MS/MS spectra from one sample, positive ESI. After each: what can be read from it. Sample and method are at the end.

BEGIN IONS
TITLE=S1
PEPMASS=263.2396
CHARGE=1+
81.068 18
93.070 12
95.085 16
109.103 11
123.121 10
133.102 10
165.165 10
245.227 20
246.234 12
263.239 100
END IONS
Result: The ion is C18H31O+. May be an in-source fragment. Eluted at 9.0 min.
Fragment ions: 93.070: C7H9+ | 95.085: C7H11+ | 133.102: C10H13+ | 165.165: C12H21+ loss of C6H10O | 245.227: C18H29+ loss of H2O | 263.239: C18H31O+ (precursor)

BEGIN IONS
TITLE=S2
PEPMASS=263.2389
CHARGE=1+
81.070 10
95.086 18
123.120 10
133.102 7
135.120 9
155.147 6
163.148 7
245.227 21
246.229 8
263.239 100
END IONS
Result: The ion is C18H31O+. May be an in-source fragment. Eluted at 9.0 min.
Fragment ions: 81.070: C6H9+ | 95.086: C7H11+ | 133.102: C10H13+ | 163.148: C12H19+ | 245.227: C18H29+ loss of H2O | 263.239: C18H31O+ (precursor)

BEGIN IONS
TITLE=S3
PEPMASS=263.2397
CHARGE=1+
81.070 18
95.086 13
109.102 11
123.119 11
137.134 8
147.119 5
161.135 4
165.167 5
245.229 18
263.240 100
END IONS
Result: The ion is C18H31O+. May be an in-source fragment. Eluted at 9.1 min.
Fragment ions: 81.070: C6H9+ | 95.086: C7H11+ | 109.102: C8H13+ | 123.119: C9H15+ | 137.134: C10H17+ | 161.135: C12H17+ | 245.229: C18H29+ loss of H2O | 263.240: C18H31O+ (precursor)

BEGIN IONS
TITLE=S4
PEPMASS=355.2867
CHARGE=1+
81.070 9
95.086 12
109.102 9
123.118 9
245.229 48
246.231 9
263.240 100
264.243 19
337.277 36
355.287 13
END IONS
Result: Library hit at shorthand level: MG 18:2 | C21H38O4 | [M+H]+. Eluted at 9.1 min.
Fragment ions: 81.070: C6H9+ | 95.086: C7H11+ | 109.102: C8H13+ | 123.118: C9H15+ | 245.229: C18H29+ | 263.240: C18H31O+ loss of C3H8O3 | 355.287: C21H39O4+ (precursor)

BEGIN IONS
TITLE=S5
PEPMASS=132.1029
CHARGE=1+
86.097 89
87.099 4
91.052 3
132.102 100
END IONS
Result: C6H14NO2+; most likely C6H13NO2 as [M+H]+. No structure assigned. Eluted at 9.3 min.
Chance of each structure for C6H13NO2 [M+H]+: 7% 2-(propylamino)propanoic acid, CCCNC(C)C(=O)O | 7% Leucine, CC(C)CC(N)C(=O)O | 86% other
Fragment ions: 86.097: C5H12N+ loss of CH2O2 | 132.102: C6H14NO2+ (precursor)

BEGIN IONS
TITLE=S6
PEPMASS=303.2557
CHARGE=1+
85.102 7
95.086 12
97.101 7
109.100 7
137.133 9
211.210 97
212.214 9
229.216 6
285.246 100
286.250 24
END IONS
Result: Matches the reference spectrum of MG 14:0: C17H34O4, ion [M+H]+. Eluted at 8.5 min.
Fragment ions: 85.102: C6H13+ | 95.086: C7H11+ | 97.101: C7H13+ | 137.133: C10H17+ | 229.216: C14H29O2+ loss of C3H6O2 | 285.246: C17H33O3+ loss of H2O

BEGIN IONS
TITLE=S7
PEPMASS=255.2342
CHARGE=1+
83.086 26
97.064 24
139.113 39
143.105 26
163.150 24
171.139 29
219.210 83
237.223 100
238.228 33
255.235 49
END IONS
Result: The ion is C16H31O2+. Eluted at 9.5 min.
Fragment ions: 83.086: C6H11+ | 97.064: C6H9O+ | 139.113: C9H15O+ | 171.139: C10H19O2+ loss of C6H12 | 219.210: C16H27+ loss of 2 H2O | 237.223: C16H29O+ loss of H2O | 255.235: C16H31O2+ (precursor)

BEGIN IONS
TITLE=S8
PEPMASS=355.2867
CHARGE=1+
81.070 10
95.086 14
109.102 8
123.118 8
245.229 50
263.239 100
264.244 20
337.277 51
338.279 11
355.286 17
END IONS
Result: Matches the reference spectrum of MG 18:2: C21H38O4, ion [M+H]+. Eluted at 9.0 min.
Fragment ions: 81.070: C6H9+ | 95.086: C7H11+ | 109.102: C8H13+ | 123.118: C9H15+ | 245.229: C18H29+ | 263.239: C18H31O+ loss of C3H8O3 | 355.286: C21H39O4+ (precursor)

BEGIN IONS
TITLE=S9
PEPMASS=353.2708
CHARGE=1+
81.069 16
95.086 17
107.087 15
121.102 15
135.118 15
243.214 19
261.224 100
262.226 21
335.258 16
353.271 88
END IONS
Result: The ion is C21H37O4+. Eluted at 8.6 min.
Fragment ions: 81.069: C6H9+ | 95.086: C7H11+ | 107.087: C8H11+ | 121.102: C9H13+ | 135.118: C10H15+ | 243.214: C18H27+ | 261.224: C18H29O+ loss of C3H8O3 | 335.258: C21H35O3+ loss of H2O | 353.271: C21H37O4+ (precursor)

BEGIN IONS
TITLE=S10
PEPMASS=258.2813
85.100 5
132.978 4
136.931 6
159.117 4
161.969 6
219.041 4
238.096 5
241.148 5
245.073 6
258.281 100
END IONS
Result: Unassigned. Eluted at 8.4 min.

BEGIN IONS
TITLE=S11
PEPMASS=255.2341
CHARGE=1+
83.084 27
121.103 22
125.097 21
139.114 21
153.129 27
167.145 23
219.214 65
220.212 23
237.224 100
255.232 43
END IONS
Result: The ion is C16H31O2+. Eluted at 9.5 min.
Fragment ions: 121.103: C9H13+ | 125.097: C8H13O+ | 139.114: C9H15O+ | 153.129: C10H17O+ | 167.145: C11H19O+ loss of C5H12O | 237.224: C16H29O+ loss of H2O | 255.232: C16H31O2+ (precursor)

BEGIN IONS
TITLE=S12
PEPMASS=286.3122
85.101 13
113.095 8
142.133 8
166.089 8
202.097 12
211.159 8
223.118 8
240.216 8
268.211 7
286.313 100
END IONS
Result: No confident match or formula. Eluted at 9.3 min.

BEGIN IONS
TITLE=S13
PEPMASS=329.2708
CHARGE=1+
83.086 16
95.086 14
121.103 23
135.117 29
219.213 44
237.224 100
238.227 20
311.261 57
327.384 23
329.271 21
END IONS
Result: The ion is C19H37O4+. Eluted at 8.8 min.
Fragment ions: 83.086: C6H11+ | 95.086: C7H11+ | 121.103: C9H13+ | 135.117: C10H15+ | 219.213: C16H27+ | 237.224: C16H29O+ loss of C3H8O3 | 311.261: C19H35O3+ loss of H2O | 329.271: C19H37O4+ (precursor)

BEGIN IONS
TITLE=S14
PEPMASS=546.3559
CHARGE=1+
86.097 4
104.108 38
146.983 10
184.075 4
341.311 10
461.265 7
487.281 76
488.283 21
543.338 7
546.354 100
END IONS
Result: [M+Na]+ of C26H54NO7P. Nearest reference: LPC 18:0; the fit is partial. Eluted at 8.5 min.
Fragment ions: 86.097: C5H12N+ | 104.108: C5H14NO+ | 146.983: C2H5NaO4P+ | 487.281: C23H45NaO7P+ loss of C3H9N | 546.354: C26H54NNaO7P+ (precursor)

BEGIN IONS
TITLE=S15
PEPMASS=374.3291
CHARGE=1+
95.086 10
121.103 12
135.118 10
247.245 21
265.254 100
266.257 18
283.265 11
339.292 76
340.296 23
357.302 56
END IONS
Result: [M+NH4]+ of MG 18:1, C21H40O4. Eluted at 9.7 min.
Fragment ions: 95.086: C7H11+ | 121.103: C9H13+ | 135.118: C10H15+ | 247.245: C18H31+ | 265.254: C18H33O+ | 283.265: C18H35O2+ loss of C3H9NO2 | 339.292: C21H39O3+ loss of H2O + NH3 | 357.302: C21H41O4+ loss of NH3

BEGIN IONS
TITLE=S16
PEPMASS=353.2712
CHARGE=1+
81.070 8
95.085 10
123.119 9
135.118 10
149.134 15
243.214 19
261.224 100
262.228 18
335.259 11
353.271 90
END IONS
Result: The ion is C21H37O4+. Eluted at 8.6 min.
Fragment ions: 81.070: C6H9+ | 95.085: C7H11+ | 123.119: C9H15+ | 135.118: C10H15+ | 149.134: C11H17+ | 243.214: C18H27+ | 261.224: C18H29O+ loss of C3H8O3 | 335.259: C21H35O3+ loss of H2O | 353.271: C21H37O4+ (precursor)

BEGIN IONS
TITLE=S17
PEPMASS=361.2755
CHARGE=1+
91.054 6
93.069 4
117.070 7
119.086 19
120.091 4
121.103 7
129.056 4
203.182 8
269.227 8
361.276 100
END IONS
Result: C23H37O3+; most likely C23H36O3 as [M+H]+. No structure assigned. Eluted at 9.1 min.
Chance of each structure for C23H36O3 [M+H]+: 30% O-Arachidonoyl Glycidol, CCCCCC=CCC=CCC=CCC=CCCCC(=O)OCC1CO1 | 4% 2-oxopropyl icosa-5,8,11,14-tetraenoate, CCCCCC=CCC=CCC=CCC=CCCCC(=O)OCC(C)=O | 66% other
Fragment ions: 91.054: C7H7+ | 117.070: C9H9+ | 119.086: C9H11+ | 121.103: C9H13+ | 129.056: C6H9O3+ | 203.182: C15H23+ | 269.227: C20H29+ loss of C3H8O3 | 361.276: C23H37O3+ (precursor)

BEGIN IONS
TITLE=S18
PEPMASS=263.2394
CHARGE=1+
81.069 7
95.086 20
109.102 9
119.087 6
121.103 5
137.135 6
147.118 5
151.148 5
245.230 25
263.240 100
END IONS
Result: The ion is C18H31O+. May be an in-source fragment. Eluted at 9.0 min.
Fragment ions: 81.069: C6H9+ | 95.086: C7H11+ | 109.102: C8H13+ | 119.087: C9H11+ | 121.103: C9H13+ | 147.118: C11H15+ | 151.148: C11H19+ | 245.230: C18H29+ loss of H2O | 263.240: C18H31O+ (precursor)

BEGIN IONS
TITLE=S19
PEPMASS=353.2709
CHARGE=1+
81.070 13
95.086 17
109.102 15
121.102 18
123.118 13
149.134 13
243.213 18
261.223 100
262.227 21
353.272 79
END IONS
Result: The ion is C21H37O4+. Eluted at 8.5 min.
Fragment ions: 81.070: C6H9+ | 95.086: C7H11+ | 109.102: C8H13+ | 121.102: C9H13+ | 123.118: C9H15+ | 149.134: C11H17+ | 243.213: C18H27+ | 261.223: C18H29O+ loss of C3H8O3 | 353.272: C21H37O4+ (precursor)

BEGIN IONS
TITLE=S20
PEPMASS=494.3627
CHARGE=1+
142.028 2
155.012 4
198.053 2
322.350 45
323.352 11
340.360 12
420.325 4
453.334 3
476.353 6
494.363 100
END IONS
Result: [M+H]+ of LPE O-20:1, C25H52NO6P; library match, given at the level the spectrum supports. The chain is known only by its carbons and double bonds. Eluted at 9.6 min.
Fragment ions: 198.053: C5H13NO5P+ | 322.350: C22H44N+ | 340.360: C22H46NO+ | 420.325: C22H47NO4P+ loss of C3H6O2 | 476.353: C25H51NO5P+ loss of H2O | 494.363: C25H53NO6P+ (precursor)

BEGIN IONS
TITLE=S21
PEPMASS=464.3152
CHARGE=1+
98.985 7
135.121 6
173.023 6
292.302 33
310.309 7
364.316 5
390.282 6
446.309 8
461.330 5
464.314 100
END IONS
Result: The ion is C23H47NO6P+. Eluted at 8.3 min.
Fragment ions: 98.985: H4O4P+ | 173.023: C3H10O6P+ | 292.302: C20H38N+ | 446.309: C23H45NO5P+ loss of H2O | 464.314: C23H47NO6P+ (precursor)

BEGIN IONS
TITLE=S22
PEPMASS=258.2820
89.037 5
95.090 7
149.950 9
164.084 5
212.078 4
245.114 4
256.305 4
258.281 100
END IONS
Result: Unassigned. Eluted at 8.5 min.

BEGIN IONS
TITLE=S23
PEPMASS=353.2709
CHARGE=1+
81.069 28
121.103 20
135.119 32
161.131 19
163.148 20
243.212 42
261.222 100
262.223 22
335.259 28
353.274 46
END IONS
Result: C21H37O4+; most likely C21H36O4 as [M+H]+. No structure assigned. Eluted at 8.4 min.
Fragment ions: 81.069: C6H9+ | 121.103: C9H13+ | 135.119: C10H15+ | 163.148: C12H19+ | 243.212: C18H27+ | 261.222: C18H29O+ loss of C3H8O3 | 335.259: C21H35O3+ loss of H2O | 353.274: C21H37O4+ (precursor)

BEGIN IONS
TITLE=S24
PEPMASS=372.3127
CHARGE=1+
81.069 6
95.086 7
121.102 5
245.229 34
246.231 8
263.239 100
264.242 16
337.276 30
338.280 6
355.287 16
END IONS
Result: The ion is C21H42NO4+. Eluted at 9.2 min.
Fragment ions: 81.069: C6H9+ | 95.086: C7H11+ | 121.102: C9H13+ | 245.229: C18H29+ | 263.239: C18H31O+ | 337.276: C21H37O3+ loss of H2O + NH3 | 355.287: C21H39O4+ loss of NH3

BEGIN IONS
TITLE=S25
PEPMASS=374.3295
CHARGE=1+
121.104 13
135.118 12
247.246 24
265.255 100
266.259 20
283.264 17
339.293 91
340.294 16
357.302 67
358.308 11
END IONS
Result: [M+NH4]+ of MG 18:1, C21H40O4. Eluted at 9.7 min.
Fragment ions: 135.118: C10H15+ | 265.255: C18H33O+ | 283.264: C18H35O2+ loss of C3H9NO2 | 339.293: C21H39O3+ loss of H2O + NH3 | 357.302: C21H41O4+ loss of NH3

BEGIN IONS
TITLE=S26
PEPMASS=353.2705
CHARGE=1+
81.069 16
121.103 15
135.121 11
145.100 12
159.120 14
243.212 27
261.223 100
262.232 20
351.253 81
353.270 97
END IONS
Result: The ion is C21H37O4+. Eluted at 8.7 min.
Fragment ions: 81.069: C6H9+ | 121.103: C9H13+ | 243.212: C18H27+ | 261.223: C18H29O+ loss of C3H8O3 | 353.270: C21H37O4+ (precursor)

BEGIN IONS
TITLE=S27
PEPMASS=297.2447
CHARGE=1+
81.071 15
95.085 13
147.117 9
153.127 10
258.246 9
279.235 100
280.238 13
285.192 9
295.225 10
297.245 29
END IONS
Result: The ion is C18H33O3+. Eluted at 8.3 min.
Fragment ions: 81.071: C6H9+ | 95.085: C7H11+ | 147.117: C11H15+ | 153.127: C10H17O+ | 279.235: C18H31O2+ loss of H2O | 297.245: C18H33O3+ (precursor)

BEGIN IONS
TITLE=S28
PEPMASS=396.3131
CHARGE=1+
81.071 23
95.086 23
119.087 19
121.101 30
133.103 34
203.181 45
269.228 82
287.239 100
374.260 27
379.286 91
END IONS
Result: The ion is C23H42NO4+. Eluted at 9.1 min.
Fragment ions: 81.071: C6H9+ | 95.086: C7H11+ | 119.087: C9H11+ | 121.101: C9H13+ | 133.103: C10H13+ | 203.181: C15H23+ | 269.228: C20H29+ | 287.239: C20H31O+ | 379.286: C23H39O4+ loss of NH3

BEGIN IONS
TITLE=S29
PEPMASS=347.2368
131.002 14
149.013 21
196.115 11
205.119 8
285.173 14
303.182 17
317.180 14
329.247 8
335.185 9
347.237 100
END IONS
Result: No annotation. Eluted at 8.6 min.

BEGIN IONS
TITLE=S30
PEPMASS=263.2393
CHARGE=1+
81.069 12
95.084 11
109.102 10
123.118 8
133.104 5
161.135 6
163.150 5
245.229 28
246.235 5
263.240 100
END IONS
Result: The ion is C18H31O+. May be an in-source fragment. Eluted at 9.2 min.
Fragment ions: 81.069: C6H9+ | 109.102: C8H13+ | 123.118: C9H15+ | 163.150: C12H19+ | 245.229: C18H29+ loss of H2O | 263.240: C18H31O+ (precursor)

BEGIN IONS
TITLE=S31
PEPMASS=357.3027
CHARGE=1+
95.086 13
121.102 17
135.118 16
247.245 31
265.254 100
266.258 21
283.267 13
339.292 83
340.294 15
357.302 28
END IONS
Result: MG 18:1, C21H40O4, [M+H]+ (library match). Possibly an in-source product of S25. Eluted at 9.7 min.
Fragment ions: 95.086: C7H11+ | 121.102: C9H13+ | 135.118: C10H15+ | 247.245: C18H31+ | 265.254: C18H33O+ loss of C3H8O3 | 339.292: C21H39O3+ loss of H2O | 357.302: C21H41O4+ (precursor)

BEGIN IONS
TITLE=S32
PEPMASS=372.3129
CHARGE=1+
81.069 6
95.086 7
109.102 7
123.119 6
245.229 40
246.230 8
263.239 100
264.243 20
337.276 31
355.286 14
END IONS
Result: The ion is C21H42NO4+. Eluted at 9.2 min.
Fragment ions: 81.069: C6H9+ | 95.086: C7H11+ | 109.102: C8H13+ | 123.119: C9H15+ | 245.229: C18H29+ | 263.239: C18H31O+ | 337.276: C21H37O3+ loss of H2O + NH3 | 355.286: C21H39O4+ loss of NH3

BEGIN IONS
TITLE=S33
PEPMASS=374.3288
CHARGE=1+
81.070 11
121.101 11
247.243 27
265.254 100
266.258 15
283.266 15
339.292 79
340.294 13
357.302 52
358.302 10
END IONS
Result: [M+NH4]+ of MG 18:1, C21H40O4. Eluted at 9.7 min.
Fragment ions: 81.070: C6H9+ | 121.101: C9H13+ | 247.243: C18H31+ | 265.254: C18H33O+ | 283.266: C18H35O2+ loss of C3H9NO2 | 339.292: C21H39O3+ loss of H2O + NH3 | 357.302: C21H41O4+ loss of NH3

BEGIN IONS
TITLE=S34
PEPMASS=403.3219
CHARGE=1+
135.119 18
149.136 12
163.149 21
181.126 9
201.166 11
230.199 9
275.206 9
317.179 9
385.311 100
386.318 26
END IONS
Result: The ion is C26H43O3+. Eluted at 8.6 min.
Fragment ions: 135.119: C10H15+ | 163.149: C12H19+ | 201.166: C15H21+ | 385.311: C26H41O2+ loss of H2O

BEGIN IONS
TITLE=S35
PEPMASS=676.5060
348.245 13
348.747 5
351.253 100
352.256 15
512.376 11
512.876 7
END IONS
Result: Unassigned. Eluted at 8.9 min.

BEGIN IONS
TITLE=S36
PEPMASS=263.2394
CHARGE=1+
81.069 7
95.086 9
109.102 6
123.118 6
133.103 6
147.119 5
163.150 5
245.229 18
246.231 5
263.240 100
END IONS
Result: The ion is C18H31O+. May be an in-source fragment. Eluted at 9.1 min.
Fragment ions: 81.069: C6H9+ | 95.086: C7H11+ | 109.102: C8H13+ | 123.118: C9H15+ | 133.103: C10H13+ | 147.119: C11H15+ | 163.150: C12H19+ | 245.229: C18H29+ loss of H2O | 263.240: C18H31O+ (precursor)

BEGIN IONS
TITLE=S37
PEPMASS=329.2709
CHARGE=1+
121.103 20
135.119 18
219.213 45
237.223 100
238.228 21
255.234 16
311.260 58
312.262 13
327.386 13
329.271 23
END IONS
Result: The ion is C19H37O4+. Eluted at 8.8 min.
Fragment ions: 121.103: C9H13+ | 135.119: C10H15+ | 219.213: C16H27+ | 237.223: C16H29O+ loss of C3H8O3 | 255.234: C16H31O2+ loss of C3H6O2 | 311.260: C19H35O3+ loss of H2O | 329.271: C19H37O4+ (precursor)

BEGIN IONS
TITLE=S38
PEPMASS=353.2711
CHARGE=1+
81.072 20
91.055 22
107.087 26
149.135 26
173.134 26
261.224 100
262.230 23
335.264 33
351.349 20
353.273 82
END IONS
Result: The ion is C21H37O4+. Eluted at 8.4 min.
Fragment ions: 81.072: C6H9+ | 91.055: C7H7+ | 107.087: C8H11+ | 173.134: C13H17+ | 261.224: C18H29O+ loss of C3H8O3 | 353.273: C21H37O4+ (precursor)

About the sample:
Organism: Mus musculus
Acquired on: maXis
Preparation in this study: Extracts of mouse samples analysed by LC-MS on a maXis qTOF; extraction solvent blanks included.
Genotype: Cd8a knockout
Model: MUP-uPA
Project: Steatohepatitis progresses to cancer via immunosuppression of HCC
Tags: HCC, NAFLD, NASH
Repository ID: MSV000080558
